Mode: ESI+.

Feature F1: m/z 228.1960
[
{55.0547, 18} "C4H7+"
{67.0546, 24} "C5H7+"
{69.0702, 24} "C5H9+"
{71.0495, 8} "C4H7O+"
{81.0701, 43} "C6H9+"
{83.0857, 42} "C6H11+"
{85.0650, 8} "C5H9O+"
{90.9767, 11}
{93.0701, 12} "C7H9+"
{95.0856, 100} "C7H11+"
{96.0890, 7}
{97.0649, 10} "C6H9O+"
{97.1013, 25} "C7H13+"
{100.1121, 13} "C6H14N+"
{107.0856, 7} "C8H11+"
{109.1014, 62} "C8H13+"
{111.0807, 15} "C7H11O+"
{116.9520, 11}
{117.9598, 7}
{119.0859, 17} "C9H11+"
{119.9753, 17}
{133.1015, 24} "C10H13+"
{137.0966, 7}
{147.1173, 10} "C11H15+"
{149.1329, 9} "C11H17+"
{151.1124, 9} "C10H15O+"
{151.1485, 9} "C11H19+"
{163.9650, 24}
{175.1485, 64} "C13H19+"
{176.1519, 8}
{184.1000, 7}
{185.1034, 8}
{193.1594, 26} "C13H21O+"
{209.1653, 7}
{212.1652, 9} "C12H22NO2+"
{228.1965, 13} "precursor"
]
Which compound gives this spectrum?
Composition C13H26NO2+; not identified further. Class: Fatty Acyls. RT = 400 s

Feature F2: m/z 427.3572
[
{55.0547, 4}
{57.0704, 4}
{69.0702, 17} "C5H9+"
{71.0858, 2}
{81.0700, 8} "C6H9+"
{83.0857, 7} "C6H11+"
{95.0855, 5} "C7H11+"
{97.1012, 5} "C7H13+"
{109.1015, 4} "C8H13+"
{111.1170, 4} "C8H15+"
{123.1170, 3}
{137.0964, 3}
{149.0964, 5} "C10H13O+"
{151.0757, 5} "C9H11O2+"
{163.1117, 4}
{165.0912, 100} "C10H13O2+"
{166.0945, 10}
{177.0913, 5} "C11H13O2+"
{179.1070, 3}
{191.1070, 5} "C12H15O2+"
{203.1069, 3}
{205.1227, 11} "C13H17O2+"
{427.3582, 5} "precursor"
]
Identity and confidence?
Composition C29H47O2+; not identified further. Class: Prenol lipids. RT = 416 s

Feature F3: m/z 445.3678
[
{55.0548, 5} "C4H7+"
{57.0704, 7} "C4H9+"
{69.0703, 21} "C5H9+"
{71.0859, 5} "C5H11+"
{81.0701, 9} "C6H9+"
{83.0857, 13} "C6H11+"
{95.0856, 6} "C7H11+"
{97.1013, 7} "C7H13+"
{109.1014, 4}
{111.1171, 5} "C8H15+"
{123.1171, 2}
{149.0964, 8} "C10H13O+"
{163.1119, 6} "C11H15O+"
{165.0913, 100} "C10H13O2+"
{166.0946, 11}
{175.1121, 3}
{177.0914, 7} "C11H13O2+"
{179.1070, 2}
{189.0916, 2}
{189.1279, 2}
{191.1072, 8} "C12H15O2+"
{203.1073, 7} "C13H15O2+"
{203.1435, 3}
{205.1227, 14} "C13H17O2+"
{219.1381, 3}
{231.1381, 3}
{345.2790, 2}
{427.3575, 9} "C29H47O2+"
{428.3605, 3}
]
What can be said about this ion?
Composition C29H49O3+; not identified further. Class: Prenol lipids. RT = 408 s

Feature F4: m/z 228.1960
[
{55.0548, 18} "C4H7+"
{67.0546, 31} "C5H7+"
{69.0703, 20} "C5H9+"
{79.0545, 5} "C6H7+"
{81.0701, 46} "C6H9+"
{83.0857, 43} "C6H11+"
{85.0650, 7} "C5H9O+"
{91.0543, 6} "C7H7+"
{93.0700, 12} "C7H9+"
{95.0856, 100} "C7H11+"
{96.0890, 13}
{97.0650, 8} "C6H9O+"
{97.1013, 33} "C7H13+"
{100.1121, 6} "C6H14N+"
{105.0701, 8} "C8H9+"
{107.0857, 8} "C8H11+"
{109.1014, 62} "C8H13+"
{110.1047, 6}
{111.0807, 11} "C7H11O+"
{119.0858, 18} "C9H11+"
{121.1015, 7} "C9H13+"
{123.0806, 6} "C8H11O+"
{123.1171, 7} "C9H15+"
{133.1015, 22} "C10H13+"
{135.1171, 7} "C10H15+"
{137.0965, 10}
{147.1172, 13} "C11H15+"
{149.1329, 10} "C11H17+"
{151.1484, 10} "C11H19+"
{163.9653, 6}
{175.1485, 62} "C13H19+"
{176.1519, 11}
{193.1593, 27} "C13H21O+"
{194.1624, 6}
{211.1696, 8} "C13H23O2+"
{228.1963, 12} "precursor"
]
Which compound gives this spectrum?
Composition C13H26NO2+; not identified further. Class: Fatty Acyls. RT = 411 s

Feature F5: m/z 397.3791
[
{57.0704, 4}
{69.0703, 2}
{71.0859, 2}
{72.0811, 19} "C4H10N+"
{81.0701, 7} "C6H9+"
{83.0858, 2}
{91.8887, 4}
{95.0857, 4} "C7H11+"
{97.1014, 3}
{105.0699, 2}
{109.1015, 4} "C8H13+"
{113.1077, 4}
{114.0916, 100} "C6H12NO+"
{115.0950, 4}
{119.0858, 2}
{123.1170, 3}
{131.1183, 99} "C6H15N2O+"
{132.1217, 5}
{133.1015, 3}
{144.0811, 3}
{147.1171, 3}
{338.3421, 11} "C22H44NO+"
{355.3695, 5} "C22H47N2O+"
{397.3792, 32} "precursor"
]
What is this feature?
Likely formula C24H48N2O2 ([M+H]+, ion C24H49N2O2+). RT = 403 s.
Structure candidates for C24H48N2O2 [M+H]+, most likely first: CCCCCCCCCCCCCCCCCC(=O)NCCCCNC(C)=O (in silico): 18% | not listed: 82%

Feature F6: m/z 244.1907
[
{55.0548, 4}
{57.0705, 3}
{67.0547, 5} "C5H7+"
{69.0703, 4}
{75.8856, 3}
{81.0701, 12} "C6H9+"
{83.0858, 10} "C6H11+"
{86.0968, 4}
{90.9766, 3}
{93.0702, 4} "C7H9+"
{95.0856, 14} "C7H11+"
{97.0650, 3}
{97.1013, 8} "C7H13+"
{107.0858, 10} "C8H11+"
{107.9669, 11}
{109.0650, 4} "C7H9O+"
{109.1013, 4}
{111.0808, 5} "C7H11O+"
{121.1015, 10} "C9H13+"
{124.1123, 4}
{125.0966, 3}
{133.1015, 3}
{135.1172, 6} "C10H15+"
{138.1284, 4}
{162.9071, 16}
{163.1482, 22} "C12H19+"
{169.0864, 7}
{173.1333, 6} "C13H17+"
{180.1750, 35} "C12H22N+"
{181.1592, 9} "C12H21O+"
{181.1783, 4}
{198.1861, 5} "C12H24NO+"
{208.1700, 11} "C13H22NO+"
{209.1544, 3}
{226.1804, 100} "C13H24NO2+"
{227.1836, 13}
]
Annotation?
Likely formula C13H25NO3 ([M+H]+, ion C13H26NO3+). Class: Fatty Acyls. RT = 409 s.
Structure candidates for C13H25NO3 [M+H]+, most likely first: 13-amino-13-oxotridecanoic acid, NC(=O)CCCCCCCCCCCC(=O)O (in silico): 21% | not listed: 79%

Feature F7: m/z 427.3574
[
{55.0548, 6} "C4H7+"
{57.0704, 7} "C4H9+"
{69.0703, 28} "C5H9+"
{70.0736, 2}
{71.0859, 2}
{81.0701, 12} "C6H9+"
{83.0858, 13} "C6H11+"
{93.0699, 2}
{95.0856, 8} "C7H11+"
{97.1013, 7} "C7H13+"
{109.1014, 5} "C8H13+"
{111.1171, 4}
{121.1015, 3}
{123.1171, 5} "C9H15+"
{135.1174, 2}
{137.0965, 2}
{137.1330, 2}
{149.0965, 7} "C10H13O+"
{151.0758, 5} "C9H11O2+"
{163.1120, 6} "C11H15O+"
{165.0913, 100} "C10H13O2+"
{166.0946, 11}
{175.1121, 2}
{177.0913, 5} "C11H13O2+"
{179.1072, 2}
{189.0914, 2}
{191.1073, 9} "C12H15O2+"
{201.1280, 2}
{203.1069, 4} "C13H15O2+"
{205.1226, 11} "C13H17O2+"
{219.1382, 3}
{427.3576, 3} "precursor"
]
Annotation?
Composition C29H47O2+; not identified further. Class: Prenol lipids. RT = 405 s

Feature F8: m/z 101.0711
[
{56.0500, 5} "C3H6N+"
{58.0656, 5} "C3H8N+"
{59.0609, 100} "C2H7N2+"
{60.0449, 17} "C2H6NO+"
{60.0642, 2}
{72.0811, 3}
{74.0967, 10}
{101.0711, 7} "precursor"
]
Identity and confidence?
Likely formula C4H8N2O ([M+H]+, ion C4H9N2O+). Class: Carboxylic acids and derivatives. RT = 411 s.
Structure candidates for C4H8N2O [M+H]+, most likely first: CC(=O)N(C)C=N (in silico): 20% | not listed: 80%

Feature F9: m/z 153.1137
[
{56.0499, 4} "C3H6N+"
{68.0499, 6} "C4H6N+"
{69.0451, 7} "C3H5N2+"
{70.0654, 22} "C4H8N+"
{71.0607, 10} "C3H7N2+"
{72.0811, 10} "C4H10N+"
{85.0761, 12} "C4H9N2+"
{88.0043, 11}
{89.0020, 14}
{91.8883, 6}
{93.0700, 4}
{95.0492, 4}
{95.0605, 22} "C5H7N2+"
{97.0097, 7}
{97.0762, 6} "C5H9N2+"
{98.0074, 9}
{100.0139, 5}
{109.0762, 11} "C6H9N2+"
{110.0714, 27} "C5H8N3+"
{111.0555, 5}
{111.0792, 24}
{111.0918, 48} "C6H11N2+"
{112.0508, 3}
{112.0871, 100} "C5H10N3+"
{113.0711, 6}
{113.0906, 3}
{113.1077, 7} "C6H13N2+"
{113.9641, 4}
{114.1028, 9} "C5H12N3+"
{122.0715, 5} "C6H8N3+"
{126.1029, 6} "C6H12N3+"
{136.0397, 5}
{136.0873, 26} "C7H10N3+"
{153.1137, 74} "precursor"
]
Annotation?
Composition C7H13N4+; not identified further. RT = 416 s

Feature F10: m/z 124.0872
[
{54.0344, 1} "C3H4N+"
{56.0500, 1} "C3H6N+"
{59.0609, 1}
{68.0499, 1} "C4H6N+"
{81.0449, 6} "C4H5N2+"
{81.0701, 1}
{82.0527, 6}
{83.0605, 15} "C4H7N2+"
{84.0445, 3}
{84.0638, 1}
{95.0604, 1} "C5H7N2+"
{96.0681, 1}
{97.0761, 1} "C5H9N2+"
{107.0605, 3} "C6H7N2+"
{124.0872, 100} "precursor"
]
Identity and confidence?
Composition C6H10N3+; not identified further. RT = 416 s

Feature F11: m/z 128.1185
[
{55.0548, 4}
{58.0656, 5} "C3H8N+"
{59.0609, 22} "C2H7N2+"
{60.0448, 14}
{68.0499, 2}
{70.0655, 41} "C4H8N+"
{71.0495, 3}
{71.0688, 2}
{72.0811, 3}
{82.0653, 18} "C5H8N+"
{83.0605, 7} "C4H7N2+"
{83.0857, 3}
{84.0445, 3}
{84.0810, 8} "C5H10N+"
{85.0762, 35} "C4H9N2+"
{86.0601, 8}
{86.0965, 3}
{87.0917, 5} "C4H11N2+"
{88.0757, 2}
{100.0758, 2}
{111.0555, 2}
{111.0919, 100} "C6H11N2+"
{112.0951, 5}
{128.1185, 13} "precursor"
]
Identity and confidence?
Composition C6H14N3+; not identified further. RT = 414 s.
Structure candidates for C6H13N3 [M+H]+, most likely first: 2-(2-methyl-4,5-dihydroimidazol-1-yl)ethanamine, CC1=NCCN1CCN: 10% | not listed: 90%

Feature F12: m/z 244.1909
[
{55.0548, 26} "C4H7+"
{57.0704, 11} "C4H9+"
{67.0546, 17} "C5H7+"
{69.0702, 30} "C5H9+"
{71.0859, 8} "C5H11+"
{79.0544, 8} "C6H7+"
{81.0701, 53} "C6H9+"
{83.0857, 53} "C6H11+"
{85.0649, 7} "C5H9O+"
{93.0700, 20} "C7H9+"
{95.0856, 38} "C7H11+"
{97.0649, 14} "C6H9O+"
{97.1013, 58} "C7H13+"
{99.0806, 7} "C6H11O+"
{107.0857, 32} "C8H11+"
{109.1013, 9} "C8H13+"
{111.0807, 16} "C7H11O+"
{111.1170, 7} "C8H15+"
{121.1015, 41} "C9H13+"
{123.1169, 8} "C9H15+"
{125.0964, 8} "C8H13O+"
{133.1015, 8} "C10H13+"
{135.1172, 7} "C10H15+"
{162.9073, 11}
{163.1482, 86} "C12H19+"
{164.1516, 12}
{173.1328, 9} "C13H17+"
{180.1750, 36} "C12H22N+"
{181.1590, 59} "C12H21O+"
{182.1625, 7}
{198.1859, 11} "C12H24NO+"
{209.1539, 8} "C13H21O2+"
{226.1803, 100} "C13H24NO2+"
{227.1645, 11} "C13H23O3+"
{227.1837, 16}
{244.1909, 11} "precursor"
]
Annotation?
Composition C13H26NO3+; not identified further. Class: Fatty Acyls. RT = 420 s

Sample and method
Organism: Homo sapiens
Acquired on: Q Exactive
Study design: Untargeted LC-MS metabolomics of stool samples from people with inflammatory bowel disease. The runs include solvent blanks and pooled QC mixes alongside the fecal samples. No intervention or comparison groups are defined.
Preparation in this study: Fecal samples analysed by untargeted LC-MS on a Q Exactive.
Material: feces
Clinical group: inflammatory bowel disease
Dataset: IBD Stool Samples Metabolomics
Keywords: metabolomics, LCMS, Untargeted Metabolomics, Stool
MassIVE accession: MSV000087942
